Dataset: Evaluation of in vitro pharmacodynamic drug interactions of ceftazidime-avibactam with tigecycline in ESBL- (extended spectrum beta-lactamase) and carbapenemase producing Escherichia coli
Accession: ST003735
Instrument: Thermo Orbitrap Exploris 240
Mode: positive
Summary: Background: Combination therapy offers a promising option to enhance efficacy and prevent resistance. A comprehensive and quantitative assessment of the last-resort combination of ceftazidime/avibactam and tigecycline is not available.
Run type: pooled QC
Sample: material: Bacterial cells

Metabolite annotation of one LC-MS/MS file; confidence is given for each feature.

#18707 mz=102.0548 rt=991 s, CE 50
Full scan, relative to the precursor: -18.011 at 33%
- intense (above 30% of base peak): 56.049 [C3H6N+ (loss of CH2O2)]
- moderate (10-30%): 102.055 [C4H8NO2+ (precursor)]
- faint (below 10%): 46.998 / 84.044 [C4H6NO+ (loss of H2O)]
-> The ion is C4H8NO2+. May be an in-source fragment.

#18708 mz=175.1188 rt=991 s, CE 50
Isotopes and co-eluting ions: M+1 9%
- intense (above 30% of base peak): 70.065 [C4H8N+ (loss of C2H7N3O2)]
- moderate (10-30%): 60.056 / 72.081 [C4H10N+ (loss of C2H5N3O2)] / 84.081 / 116.071 [C5H10NO2+ (loss of CH5N3)] / 130.098 [C5H12N3O+ (loss of CH3NO)] / 175.119 [C6H15N4O2+ (precursor)]
- faint (below 10%): 43.034 / 112.076
-> Neutral formula C6H14N4O2 ([M+H]+); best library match Arginine, SMILES N=C(N)NCCCC(N)C(=O)O.

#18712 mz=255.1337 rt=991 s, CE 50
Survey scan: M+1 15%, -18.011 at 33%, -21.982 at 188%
- intense (above 30% of base peak): 84.081 [C5H10N+ (loss of C7H9NO4)] / 126.055 [C6H8NO2+ (loss of C6H11NO2)]
- moderate (10-30%): 52.017 / 70.065 [C4H8N+ (loss of C8H11NO4)] / 110.071
-> The ion is C12H19N2O4+.
Candidates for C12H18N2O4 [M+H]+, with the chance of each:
- 0.28 Pyridosine, Cc1cc(=O)c(O)cn1CCCCC(N)C(=O)O
- 0.04 Furosine, NC(CCCCNCC(=O)c1ccco1)C(=O)O
- 0.68 other

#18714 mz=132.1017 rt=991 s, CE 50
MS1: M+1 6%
- intense (above 30% of base peak): 86.096 [C5H12N+ (loss of CH2O2)]
- moderate (10-30%): 44.049 [C2H6N+ (loss of C4H8O2)]
- faint (below 10%): 41.039 [C3H5+ (loss of C3H9NO2)] / 43.054 [C3H7+ (loss of C3H7NO2)] / 57.033 / 68.049 / 69.070 [C5H9+ (loss of CH5NO2)] / 86.060 / 132.102 [C6H14NO2+ (precursor)]
-> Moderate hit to Leucine, CC(C)CC(N)C(=O)O; C6H13NO2 as [M+H]+. The formula is firmer than the structure. The spectrum does not separate it from Norleucine (CCCCC(N)C(=O)O).

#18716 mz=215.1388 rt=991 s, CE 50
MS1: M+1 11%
- intense (above 30% of base peak): 70.065 [C4H8N+ pyrrolinium (proline/pyrrolidine immonium)]
- faint (below 10%): 72.081 [C4H10N+ valine immonium] / 215.140 [C10H19N2O3+ (precursor)]
-> Putatively H-Pro-Val-OH (C10H18N2O3, [M+H]+): CC(C)C(NC(=O)C1CCCN1)C(=O)O

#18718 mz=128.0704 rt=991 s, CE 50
- intense (above 30% of base peak): 55.054 [C4H7+ (loss of C2H3NO2)] / 82.065 [C5H8N+ (loss of CH2O2)] / 128.070 [C6H10NO2+ (precursor)]
- faint (below 10%): 70.065 [C4H8N+ (loss of C2H2O2)] / 100.076 [C5H10NO+ (loss of CO)]
-> The ion is C6H10NO2+.
Candidates, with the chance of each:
- 0.31 O=C(O)C1=NCCCC1 as [M+H]+
- 0.07 Isoguvacine, O=C(O)C1=CCNCC1 as [M+H]+
- 0.04 O=C(O)C1CCC(O)CN1 as [M+H-H2O]+
- 0.04 4-Methylene-proline, C=C1CNC(C(=O)O)C1 as [M+H]+
- 0.54 other

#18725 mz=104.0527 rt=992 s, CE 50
- intense (above 30% of base peak): 56.049 [C3H6N+ (loss of CH4S)] / 61.011 [C2H5S+ (loss of C2H5N)]
- moderate (10-30%): 58.065 [C3H8N+ (loss of CH2S)]
- faint (below 10%): 48.055 / 51.072 / 86.060 / 87.044
-> The ion is C4H10NS+. May be an in-source fragment.

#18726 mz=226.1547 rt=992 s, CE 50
- intense (above 30% of base peak): 70.065 [C4H8N+ (loss of C7H12N2O2)] / 125.071 [C6H9N2O+ (loss of C5H11NO)] / 209.129 [C11H17N2O2+ (loss of NH3)]
- moderate (10-30%): 155.859
-> The ion is C11H20N3O2+.

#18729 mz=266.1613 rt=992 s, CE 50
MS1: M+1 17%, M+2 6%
- intense (above 30% of base peak): 110.071 [C5H8N3+ (loss of C7H12N2O2)]
- moderate (10-30%): 84.081 [C5H10N+ (loss of C7H10N4O2)] / 129.102 [C6H13N2O+ (loss of C6H7N3O)]
- faint (below 10%): 83.060 [C4H7N2+ (loss of C8H13N3O2)] / 93.045 / 121.084 / 173.912 / 176.119 / 249.134 [C12H17N4O2+ (loss of NH3)] / 266.160 [C12H20N5O2+ (precursor)]
-> The ion is C12H20N5O2+.

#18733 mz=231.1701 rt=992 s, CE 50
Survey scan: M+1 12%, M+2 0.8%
- intense (above 30% of base peak): 72.081 [C4H10N+ (loss of C7H13NO3)] / 86.096 [C5H12N+ (loss of C6H11NO3)]
- moderate (10-30%): 55.054 [C4H7+ (loss of C7H16N2O3)]
- faint (below 10%): 69.070
-> C11H22N2O3, seen as [M+H]+. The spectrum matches ValylIsoleucine, CCC(C)C(NC(=O)C(N)C(C)C)C(=O)O (MSI level 2). Isomers are not excluded.

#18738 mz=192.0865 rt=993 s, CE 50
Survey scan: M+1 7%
- intense (above 30% of base peak): 56.049 [C3H6N+ (loss of C4H8O5)] / 57.033 [C3H5O+ (loss of C4H9NO4)] / 88.039 [C3H6NO2+ (loss of C4H8O3)] / 104.070 [C4H10NO2+ (loss of C3H4O3)] / 146.081 [C6H12NO3+ (loss of CH2O2)]
- moderate (10-30%): 133.000 / 146.095
-> Ion C7H14NO5+, likely [M+H]+ of C7H13NO5; structure open.
Candidates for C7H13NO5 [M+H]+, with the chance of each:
- 0.34 CC1(C(=O)O)NC(CO)(CO)CO1
- 0.66 other

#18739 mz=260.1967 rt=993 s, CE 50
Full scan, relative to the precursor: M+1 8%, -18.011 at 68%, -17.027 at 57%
- intense (above 30% of base peak): 84.081 [C5H10N+ (loss of C7H16N2O3)]
- moderate (10-30%): 86.096 [C5H12N+ (loss of C7H14N2O3)]
- faint (below 10%): 111.020 [C4H3N2O2+ (loss of C8H23NO)] / 147.113 [C6H15N2O2+ (loss of C6H11NO)] / 227.099
-> Ion C12H26N3O3+, likely [M+H]+ of C12H25N3O3; structure open.
Candidates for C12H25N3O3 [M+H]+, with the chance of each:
- 0.04 leucyllysine, CC(C)CC(N)C(=O)NC(CCCCN)C(=O)O
- 0.03 H-Lys-Leu-OH, CC(C)CC(NC(=O)C(N)CCCCN)C(=O)O
- 0.03 Lysyl-Isoleucine, CCC(C)C(NC(=O)C(N)CCCCN)C(=O)O
- 0.90 other
